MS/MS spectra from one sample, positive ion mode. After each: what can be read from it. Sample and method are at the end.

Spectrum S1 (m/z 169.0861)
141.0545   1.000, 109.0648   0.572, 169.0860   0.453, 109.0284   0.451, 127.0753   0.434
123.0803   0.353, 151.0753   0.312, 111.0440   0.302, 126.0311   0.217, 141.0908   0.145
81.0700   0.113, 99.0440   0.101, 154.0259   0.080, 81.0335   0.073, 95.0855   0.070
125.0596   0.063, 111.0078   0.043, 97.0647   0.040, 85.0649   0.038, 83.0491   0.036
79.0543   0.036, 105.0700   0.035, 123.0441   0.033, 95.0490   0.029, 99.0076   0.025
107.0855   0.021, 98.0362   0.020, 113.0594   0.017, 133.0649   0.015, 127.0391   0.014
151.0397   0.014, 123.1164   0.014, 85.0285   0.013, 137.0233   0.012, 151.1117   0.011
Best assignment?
Ion formula C9H13O3+; adduct and structure open. Estimated probability 1.00. Eluted at 1.5 min.
Annotated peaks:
81.0335 = C5H5O+ loss of C4H8O2
81.0700 = C6H9+ loss of C3H4O3
95.0855 = C7H11+ loss of C2H2O3
99.0440 = C5H7O2+ loss of C4H6O
109.0284 = C6H5O2+ loss of C3H8O
109.0648 = C7H9O+ loss of C2H4O2
111.0078 = C5H3O3+ loss of C4H10
111.0440 = C6H7O2+ loss of C3H6O
123.0803 = C8H11O+ loss of CH2O2
125.0596 = C7H9O2+ loss of C2H4O
126.0311 = C6H6O3+•
127.0753 = C7H11O2+ loss of C2H2O
141.0545 = C7H9O3+ loss of C2H4
141.0908 = C8H13O2+ loss of CO
151.0753 = C9H11O2+ loss of H2O
169.0860 = precursor

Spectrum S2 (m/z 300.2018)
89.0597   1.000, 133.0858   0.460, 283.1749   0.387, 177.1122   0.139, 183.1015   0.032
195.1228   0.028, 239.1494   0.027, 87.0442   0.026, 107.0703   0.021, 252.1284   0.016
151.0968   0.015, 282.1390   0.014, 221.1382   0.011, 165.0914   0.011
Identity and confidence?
Best structure, with high confidence: Hexaethylene glycol, OCCOCCOCCOCCOCCOCCO (C12H26O7, [M+NH4]+). Estimated probability 0.95. Eluted at 1.6 min.
Candidates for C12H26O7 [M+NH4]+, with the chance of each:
Hexaethylene glycol, OCCOCCOCCOCCOCCOCCO 0.95
other 0.05
Annotated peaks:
89.0597 = C4H9O2+ (piece *CCOCCO)
133.0858 = C6H13O3+ (piece *CCOCCOCCO)
283.1749 = C12H27O7+ loss of NH3

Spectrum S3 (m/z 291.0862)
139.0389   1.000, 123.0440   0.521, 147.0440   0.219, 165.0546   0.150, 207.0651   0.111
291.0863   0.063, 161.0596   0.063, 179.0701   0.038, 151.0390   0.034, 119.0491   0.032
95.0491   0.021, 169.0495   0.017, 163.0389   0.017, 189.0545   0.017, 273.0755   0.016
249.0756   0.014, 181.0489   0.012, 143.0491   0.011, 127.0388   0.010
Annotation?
Neutral formula C15H14O6 ([M+H]+); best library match epicatechin, SMILES Oc1cc(O)c2c(c1)OC(c1ccc(O)c(O)c1)C(O)C2. Could also be 3`,4,4`,5,7-Pentahydroxyflavan (Oc1cc(O)c2c(c1)OC(c1ccc(O)c(O)c1)CC2O). (Phenylpropanoids and polyketides / Flavonoids). Eluted at 1.6 min.
Annotated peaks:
95.0491 = C6H7O+
119.0491 = C8H7O+
123.0440 = C7H7O2+
127.0388 = C6H7O3+
139.0389 = C7H7O3+
143.0491 = C10H7O+
147.0440 = C9H7O2+
151.0390 = C8H7O3+
161.0596 = C10H9O2+
163.0389 = C9H7O3+
165.0546 = C9H9O3+
169.0495 = C8H9O4+
179.0701 = C10H11O3+
181.0489 = C9H9O4+
189.0545 = C11H9O3+
207.0651 = C11H11O4+ loss of C4H4O2
249.0756 = C13H13O5+ loss of C2H2O
273.0755 = C15H13O5+ loss of H2O
291.0863 = precursor

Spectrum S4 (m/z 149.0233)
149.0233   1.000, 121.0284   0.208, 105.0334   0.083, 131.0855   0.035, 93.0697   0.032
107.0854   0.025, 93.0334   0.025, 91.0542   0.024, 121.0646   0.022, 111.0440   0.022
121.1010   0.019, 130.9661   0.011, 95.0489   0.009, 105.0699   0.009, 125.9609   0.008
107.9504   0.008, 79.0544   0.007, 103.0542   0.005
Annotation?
Ion formula C8H5O3+; adduct and structure open. Estimated probability 1.00. Eluted at 1.6 min.
Annotated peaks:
93.0334 = C6H5O+ loss of C2O2
105.0334 = C7H5O+ loss of CO2
121.0284 = C7H5O2+ loss of CO
149.0233 = precursor

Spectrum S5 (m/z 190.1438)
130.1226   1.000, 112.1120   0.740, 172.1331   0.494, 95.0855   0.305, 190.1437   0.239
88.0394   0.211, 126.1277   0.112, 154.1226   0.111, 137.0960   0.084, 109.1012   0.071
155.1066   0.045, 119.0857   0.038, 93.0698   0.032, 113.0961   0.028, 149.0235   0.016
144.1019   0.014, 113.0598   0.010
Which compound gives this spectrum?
Ion C9H20NO3+, likely [M+H]+ of C9H19NO3; structure open. Estimated probability 0.99. Eluted at 1.7 min.
Candidates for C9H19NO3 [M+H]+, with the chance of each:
CCCCCC(O)C(N)CC(=O)O (in silico) 0.19
CCCCC(O)CC(N)CC(=O)O (in silico) 0.03
other 0.78
Annotated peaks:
88.0394 = C3H6NO2+
95.0855 = C7H11+ loss of C2H9NO3
109.1012 = C8H13+ loss of CH7NO3
112.1120 = C7H14N+ loss of C2H6O3
126.1277 = C8H16N+ loss of CH2O2 + H2O
130.1226 = C7H16NO+ loss of C2H4O2
137.0960 = C9H13O+ loss of 2 H2O + NH3
154.1226 = C9H16NO+ loss of 2 H2O
155.1066 = C9H15O2+ loss of H2O + NH3
172.1331 = C9H18NO2+ loss of H2O
190.1437 = precursor

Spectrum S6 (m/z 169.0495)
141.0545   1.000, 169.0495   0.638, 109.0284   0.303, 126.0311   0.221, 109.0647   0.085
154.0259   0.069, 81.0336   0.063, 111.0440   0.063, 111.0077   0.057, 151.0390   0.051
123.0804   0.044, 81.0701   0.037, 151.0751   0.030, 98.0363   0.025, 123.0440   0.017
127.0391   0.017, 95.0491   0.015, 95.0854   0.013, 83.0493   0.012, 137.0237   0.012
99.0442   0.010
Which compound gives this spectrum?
Ion formula C8H9O4+; adduct and structure open. Estimated probability 1.00. Eluted at 1.7 min.
Annotated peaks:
81.0336 = C5H5O+ loss of C3H4O3
109.0284 = C6H5O2+ loss of C2H4O2
111.0077 = C5H3O3+ loss of C3H6O
111.0440 = C6H7O2+ loss of C2H2O2
126.0311 = C6H6O3+•
141.0545 = C7H9O3+ loss of CO
151.0390 = C8H7O3+ loss of H2O
169.0495 = precursor

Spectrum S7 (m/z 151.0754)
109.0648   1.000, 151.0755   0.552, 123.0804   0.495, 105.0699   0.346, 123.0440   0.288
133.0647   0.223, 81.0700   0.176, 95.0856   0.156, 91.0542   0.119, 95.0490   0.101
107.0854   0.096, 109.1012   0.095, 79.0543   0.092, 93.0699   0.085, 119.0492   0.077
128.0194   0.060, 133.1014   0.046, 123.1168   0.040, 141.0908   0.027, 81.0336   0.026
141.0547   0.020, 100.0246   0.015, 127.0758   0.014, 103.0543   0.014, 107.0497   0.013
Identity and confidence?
Ion formula C9H11O2+; adduct and structure open. Estimated probability 1.00. Eluted at 1.7 min.
Annotated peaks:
79.0543 = C6H7+ loss of C3H4O2
81.0700 = C6H9+ loss of C3H2O2
91.0542 = C7H7+ loss of C2H4O2
93.0699 = C7H9+ loss of C2H2O2
95.0490 = C6H7O+ loss of C3H4O
95.0856 = C7H11+ loss of C2O2
105.0699 = C8H9+ loss of CH2O2
107.0854 = C8H11+ loss of CO2
109.0648 = C7H9O+ loss of C2H2O
119.0492 = C8H7O+ loss of CH4O
123.0440 = C7H7O2+ loss of C2H4
123.0804 = C8H11O+ loss of CO
133.0647 = C9H9O+ loss of H2O
151.0755 = precursor

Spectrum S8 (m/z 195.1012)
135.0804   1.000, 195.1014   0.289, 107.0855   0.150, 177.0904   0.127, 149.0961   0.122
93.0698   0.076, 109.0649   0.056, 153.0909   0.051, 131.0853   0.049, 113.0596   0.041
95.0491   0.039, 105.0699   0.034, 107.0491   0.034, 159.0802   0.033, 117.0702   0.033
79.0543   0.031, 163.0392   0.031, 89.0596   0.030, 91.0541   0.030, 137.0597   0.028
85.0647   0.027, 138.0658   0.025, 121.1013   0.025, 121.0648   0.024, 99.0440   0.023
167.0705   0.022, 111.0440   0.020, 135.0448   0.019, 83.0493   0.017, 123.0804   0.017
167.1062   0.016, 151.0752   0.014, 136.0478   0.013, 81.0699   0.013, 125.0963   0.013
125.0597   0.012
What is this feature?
Ion formula C11H15O3+; adduct and structure open. Estimated probability 1.00. Eluted at 1.8 min.
Annotated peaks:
93.0698 = C7H9+
107.0855 = C8H11+ loss of C3H4O3
109.0649 = C7H9O+ loss of C4H6O2
113.0596 = C6H9O2+ loss of C5H6O
131.0853 = C10H11+ loss of CH2O2 + H2O
135.0804 = C9H11O+ loss of C2H4O2
149.0961 = C10H13O+ loss of CH2O2
153.0909 = C9H13O2+ loss of C2H2O
177.0904 = C11H13O2+ loss of H2O
195.1014 = precursor

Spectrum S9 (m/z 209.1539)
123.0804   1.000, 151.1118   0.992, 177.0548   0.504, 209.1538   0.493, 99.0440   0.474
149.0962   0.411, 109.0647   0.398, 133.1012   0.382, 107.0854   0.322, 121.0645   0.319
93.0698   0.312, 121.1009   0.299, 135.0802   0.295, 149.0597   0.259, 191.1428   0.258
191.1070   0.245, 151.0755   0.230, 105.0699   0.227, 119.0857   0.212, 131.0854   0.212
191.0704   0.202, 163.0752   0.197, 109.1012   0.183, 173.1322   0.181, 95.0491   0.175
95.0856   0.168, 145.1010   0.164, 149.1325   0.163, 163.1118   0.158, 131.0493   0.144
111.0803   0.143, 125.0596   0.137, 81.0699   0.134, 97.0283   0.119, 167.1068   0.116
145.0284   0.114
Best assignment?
Ion formula C13H21O2+; adduct and structure open. Estimated probability 1.00. Eluted at 1.8 min.
Annotated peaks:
81.0699 = C6H9+
93.0698 = C7H9+
95.0491 = C6H7O+
95.0856 = C7H11+
97.0283 = C5H5O2+
99.0440 = C5H7O2+
105.0699 = C8H9+
107.0854 = C8H11+
109.0647 = C7H9O+
109.1012 = C8H13+
111.0803 = C7H11O+ loss of C6H10O
119.0857 = C9H11+ loss of C4H10O2
121.0645 = C8H9O+ loss of C5H12O
121.1009 = C9H13+ loss of C4H8O2
123.0804 = C8H11O+ loss of C5H10O
125.0596 = C7H9O2+ loss of C6H12
131.0854 = C10H11+ loss of C3H10O2
133.1012 = C10H13+ loss of C3H8O2
135.0802 = C9H11O+ loss of C4H10O
145.1010 = C11H13+ loss of C2H8O2
149.0962 = C10H13O+ loss of C3H8O
149.1325 = C11H17+ loss of C2H4O2
151.0755 = C9H11O2+ loss of C4H10
151.1118 = C10H15O+ loss of C3H6O
163.1118 = C11H15O+ loss of C2H6O
167.1068 = C10H15O2+ loss of C3H6
173.1322 = C13H17+ loss of 2 H2O
191.1428 = C13H19O+ loss of H2O
209.1538 = precursor

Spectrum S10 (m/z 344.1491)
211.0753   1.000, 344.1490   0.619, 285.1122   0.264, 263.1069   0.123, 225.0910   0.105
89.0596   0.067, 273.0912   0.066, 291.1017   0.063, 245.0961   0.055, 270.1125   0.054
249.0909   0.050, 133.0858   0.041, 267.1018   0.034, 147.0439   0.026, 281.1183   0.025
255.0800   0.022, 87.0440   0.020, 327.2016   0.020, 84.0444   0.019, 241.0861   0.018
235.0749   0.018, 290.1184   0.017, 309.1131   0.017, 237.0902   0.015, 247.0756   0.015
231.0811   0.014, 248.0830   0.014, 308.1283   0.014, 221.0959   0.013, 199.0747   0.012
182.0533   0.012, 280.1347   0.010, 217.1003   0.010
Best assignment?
Tentative composition C19H22NO5+. Estimated probability 0.84. Eluted at 1.8 min.
Annotated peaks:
211.0753 = C14H11O2+
225.0910 = C15H13O2+
245.0961 = C18H13O+ loss of CH9NO4
249.0909 = C17H13O2+ loss of C2H9NO3
263.1069 = C18H15O2+ loss of CH7NO3
270.1125 = C16H16NO3+ loss of C3H6O2
273.0912 = C19H13O2+ loss of H9NO3
285.1122 = C17H17O4+ loss of C2H5NO
291.1017 = C19H15O3+ loss of 2 H2O + NH3
344.1490 = precursor

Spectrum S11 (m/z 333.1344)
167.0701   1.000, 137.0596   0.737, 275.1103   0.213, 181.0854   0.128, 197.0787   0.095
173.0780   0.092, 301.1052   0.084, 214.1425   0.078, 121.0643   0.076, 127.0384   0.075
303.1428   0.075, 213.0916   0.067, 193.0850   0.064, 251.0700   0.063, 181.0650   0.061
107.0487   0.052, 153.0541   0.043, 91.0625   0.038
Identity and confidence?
Ion formula C18H21O6+; adduct and structure open. Estimated probability 1.00. Eluted at 1.8 min.
Annotated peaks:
107.0487 = C7H7O+
121.0643 = C8H9O+
127.0384 = C6H7O3+
137.0596 = C8H9O2+
153.0541 = C8H9O3+
167.0701 = C9H11O3+
181.0650 = C13H9O+
181.0854 = C10H13O3+
193.0850 = C11H13O3+
213.0916 = C14H13O2+
251.0700 = C16H11O3+ loss of C2H10O3

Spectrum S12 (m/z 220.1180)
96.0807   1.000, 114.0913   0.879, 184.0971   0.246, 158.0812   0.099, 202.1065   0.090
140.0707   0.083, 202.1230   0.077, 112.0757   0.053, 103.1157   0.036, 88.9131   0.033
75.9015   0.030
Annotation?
Ion C9H18NO5+, likely [M+H]+ of C9H17NO5; structure open. Estimated probability 0.95. Eluted at 1.9 min.
Annotated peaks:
96.0807 = C6H10N+
112.0757 = C6H10NO+
114.0913 = C6H12NO+
140.0707 = C7H10NO2+ loss of C2H8O3
158.0812 = C7H12NO3+ loss of C2H6O2
184.0971 = C9H14NO3+ loss of 2 H2O
202.1065 = C9H16NO4+ loss of H2O

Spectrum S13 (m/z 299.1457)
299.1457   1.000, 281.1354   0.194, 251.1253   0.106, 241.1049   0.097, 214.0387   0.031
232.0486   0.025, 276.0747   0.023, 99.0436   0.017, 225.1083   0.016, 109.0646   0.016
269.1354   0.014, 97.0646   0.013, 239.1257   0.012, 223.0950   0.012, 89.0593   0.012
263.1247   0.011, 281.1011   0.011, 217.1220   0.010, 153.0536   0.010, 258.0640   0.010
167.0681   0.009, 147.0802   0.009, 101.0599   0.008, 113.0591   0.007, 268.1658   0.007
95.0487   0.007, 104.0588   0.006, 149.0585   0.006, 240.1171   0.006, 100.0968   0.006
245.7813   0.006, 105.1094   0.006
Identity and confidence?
Ion C13H24NaO6+, likely [M+Na]+ of C13H24O6; structure open. Estimated probability 0.90. Eluted at 1.9 min.
Annotated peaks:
89.0593 = C4H9O2+
97.0646 = C6H9O+
99.0436 = C5H7O2+
109.0646 = C7H9O+
147.0802 = C10H11O+
153.0536 = C8H9O3+
167.0681 = C7H12NaO3+
239.1257 = C11H20NaO4+ loss of C2H4O2
241.1049 = C10H18NaO5+ loss of C3H6O
251.1253 = C12H20NaO4+ loss of CH4O2
269.1354 = C12H22NaO5+ loss of CH2O
281.1354 = C13H22NaO5+ loss of H2O
299.1457 = precursor

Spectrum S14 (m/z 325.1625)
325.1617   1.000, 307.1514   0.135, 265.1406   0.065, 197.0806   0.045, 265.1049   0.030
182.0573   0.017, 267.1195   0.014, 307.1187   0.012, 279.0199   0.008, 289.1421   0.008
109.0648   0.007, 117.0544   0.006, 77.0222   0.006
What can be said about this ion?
Ion C15H26NaO6+, likely [M+Na]+ of C15H26O6; structure open. Estimated probability 0.92. Eluted at 1.9 min.
Annotated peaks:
109.0648 = C7H9O+
117.0544 = C5H9O3+
197.0806 = C10H13O4+
265.1049 = C12H18NaO5+ loss of C3H8O
265.1406 = C13H22NaO4+ loss of C2H4O2
267.1195 = C12H20NaO5+ loss of C3H6O
307.1514 = C15H24NaO5+ loss of H2O
325.1617 = precursor

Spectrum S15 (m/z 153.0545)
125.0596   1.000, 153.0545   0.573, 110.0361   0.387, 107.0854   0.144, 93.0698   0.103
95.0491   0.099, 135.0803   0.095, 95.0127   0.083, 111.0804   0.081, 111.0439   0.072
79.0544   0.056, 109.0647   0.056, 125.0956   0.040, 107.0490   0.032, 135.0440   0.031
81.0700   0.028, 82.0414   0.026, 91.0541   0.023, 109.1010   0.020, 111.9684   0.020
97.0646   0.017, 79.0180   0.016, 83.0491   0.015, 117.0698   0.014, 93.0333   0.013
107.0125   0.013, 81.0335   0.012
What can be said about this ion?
Ion formula C8H9O3+; adduct and structure open. Possibly formed in the source. Estimated probability 1.00. Eluted at 1.9 min.
Annotated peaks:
79.0544 = C6H7+ loss of C2H2O3
95.0127 = C5H3O2+ loss of C3H6O
95.0491 = C6H7O+ loss of C2H2O2
109.0647 = C7H9O+ loss of CO2
110.0361 = C6H6O2+•
111.0439 = C6H7O2+ loss of C2H2O
125.0596 = C7H9O2+ loss of CO
153.0545 = precursor

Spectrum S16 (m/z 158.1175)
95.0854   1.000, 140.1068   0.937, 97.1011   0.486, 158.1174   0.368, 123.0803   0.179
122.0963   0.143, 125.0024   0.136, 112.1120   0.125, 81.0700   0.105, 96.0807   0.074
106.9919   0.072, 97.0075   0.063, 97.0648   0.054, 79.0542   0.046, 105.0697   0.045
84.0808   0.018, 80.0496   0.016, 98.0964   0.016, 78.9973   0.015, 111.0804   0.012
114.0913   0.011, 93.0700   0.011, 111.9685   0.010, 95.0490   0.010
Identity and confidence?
Ion C8H16NO2+, likely [M+H]+ of C8H15NO2; structure open. Estimated probability 0.87. Eluted at 1.9 min.
Annotated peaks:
79.0542 = C6H7+ loss of C2H9NO2
81.0700 = C6H9+ loss of C2H7NO2
95.0854 = C7H11+ loss of CH5NO2
96.0807 = C6H10N+ loss of C2H6O2
97.0648 = C6H9O+ loss of C2H7NO
97.1011 = C7H13+ loss of CH3NO2
105.0697 = C8H9+ loss of 2 H2O + NH3
112.1120 = C7H14N+ loss of CH2O2
122.0963 = C8H12N+ loss of 2 H2O
123.0803 = C8H11O+ loss of H2O + NH3
140.1068 = C8H14NO+ loss of H2O
158.1174 = precursor

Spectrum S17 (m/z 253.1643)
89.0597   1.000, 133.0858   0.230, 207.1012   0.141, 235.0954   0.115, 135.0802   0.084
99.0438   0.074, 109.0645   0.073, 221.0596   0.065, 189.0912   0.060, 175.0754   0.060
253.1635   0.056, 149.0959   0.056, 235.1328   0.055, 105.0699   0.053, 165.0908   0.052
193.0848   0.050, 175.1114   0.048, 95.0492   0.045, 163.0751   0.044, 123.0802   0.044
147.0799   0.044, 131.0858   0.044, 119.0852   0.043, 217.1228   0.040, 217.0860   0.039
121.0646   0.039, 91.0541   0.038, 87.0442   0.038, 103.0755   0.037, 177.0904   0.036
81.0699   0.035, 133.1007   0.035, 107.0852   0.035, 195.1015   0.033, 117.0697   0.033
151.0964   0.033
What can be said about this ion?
Ion C11H25O6+, likely [M+H]+ of C11H24O6; structure open. Class: Organooxygen compounds. Estimated probability 0.98. Eluted at 1.9 min.
Annotated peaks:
89.0597 = C4H9O2+
95.0492 = C6H7O+
99.0438 = C5H7O2+
105.0699 = C8H9+
109.0645 = C7H9O+
119.0852 = C9H11+
123.0802 = C8H11O+
131.0858 = C10H11+
133.0858 = C6H13O3+
135.0802 = C9H11O+
149.0959 = C10H13O+
165.0908 = C10H13O2+ loss of CH12O4
253.1635 = precursor

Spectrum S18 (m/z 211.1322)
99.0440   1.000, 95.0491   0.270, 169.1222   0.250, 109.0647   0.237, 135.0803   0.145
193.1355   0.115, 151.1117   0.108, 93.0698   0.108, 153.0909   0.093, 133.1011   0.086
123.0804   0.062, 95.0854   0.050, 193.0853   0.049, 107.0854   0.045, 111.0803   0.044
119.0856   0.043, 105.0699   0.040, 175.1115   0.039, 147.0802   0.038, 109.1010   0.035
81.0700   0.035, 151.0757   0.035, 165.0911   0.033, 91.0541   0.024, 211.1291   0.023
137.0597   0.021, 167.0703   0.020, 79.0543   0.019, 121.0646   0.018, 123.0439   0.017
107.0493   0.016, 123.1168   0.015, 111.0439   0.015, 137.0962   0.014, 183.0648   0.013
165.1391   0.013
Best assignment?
Ion formula C12H19O3+; adduct and structure open. Estimated probability 1.00. Eluted at 2.0 min.
Annotated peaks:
93.0698 = C7H9+
95.0491 = C6H7O+
95.0854 = C7H11+
99.0440 = C5H7O2+
105.0699 = C8H9+
107.0854 = C8H11+
109.0647 = C7H9O+
111.0803 = C7H11O+
119.0856 = C9H11+ loss of C3H8O3
123.0804 = C8H11O+ loss of C4H8O2
133.1011 = C10H13+ loss of C2H6O3
135.0803 = C9H11O+ loss of C3H8O2
151.1117 = C10H15O+ loss of C2H4O2
153.0909 = C9H13O2+ loss of C3H6O
169.1222 = C10H17O2+ loss of C2H2O

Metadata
Study organism: Homo sapiens
Instrument: Q Exactive
Study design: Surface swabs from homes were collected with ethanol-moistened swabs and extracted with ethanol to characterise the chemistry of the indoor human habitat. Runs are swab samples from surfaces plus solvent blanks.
Material: surface swab
Extract: ethanol
Setting: house
Title: Homechem LCMS data
